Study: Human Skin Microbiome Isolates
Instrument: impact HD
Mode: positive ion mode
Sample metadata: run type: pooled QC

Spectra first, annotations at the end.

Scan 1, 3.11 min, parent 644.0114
MAJOR	644.0074 [precursor]
MODERATE	127.0597	129.0766 [C4H9N4O+]	136.0494	622.0306
MINOR	86.0633	115.0598	120.0523	171.0569	171.0943	186.1046	187.0529	217.1012	263.1218	349.1803	368.2178	570.2647
Scan 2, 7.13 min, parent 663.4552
MAJOR	495.2631	551.3270 [C34H48O4P+]
MODERATE	283.2525	311.2816	439.1978	496.2658	552.3301	607.3858	608.3973 [C38H57O4P+•]
MINOR	284.8000	383.1349	440.2007	495.4414	497.2697	553.3353	565.5311	609.4063	663.4581 [precursor]
Scan 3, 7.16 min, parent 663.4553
MAJOR	439.1983	495.2633	496.2661	551.3278 [C34H48O4P+]
MODERATE	283.2498	311.2850	383.1323	497.2666	552.3290	607.3900 [C38H56O4P+ (loss of C4H8)]	608.3985 [C38H57O4P+•]	663.4542 [precursor]
MINOR	309.2673	440.2029	495.4325	553.3328	609.3950	661.4604

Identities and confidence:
1 (644.0114): Formula only (level 4): ion C20H14BrF3N9O8+; adduct uncertain.
2 (663.4552): Neutral formula C42H63O4P ([M+H]+); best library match Tris(2,4-di-tert-butylphenyl)phosphate, SMILES CC(C)(C)c1ccc(OP(=O)(Oc2ccc(C(C)(C)C)cc2C(C)(C)C)Oc2ccc(C(C)(C)C)cc2C(C)(C)C)c(C(C)(C)C)c1.
3 (663.4553): Neutral formula C42H63O4P ([M+H]+); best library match Tris(2,4-di-tert-butylphenyl)phosphate, SMILES CC(C)(C)c1ccc(OP(=O)(Oc2ccc(C(C)(C)C)cc2C(C)(C)C)Oc2ccc(C(C)(C)C)cc2C(C)(C)C)c(C(C)(C)C)c1.
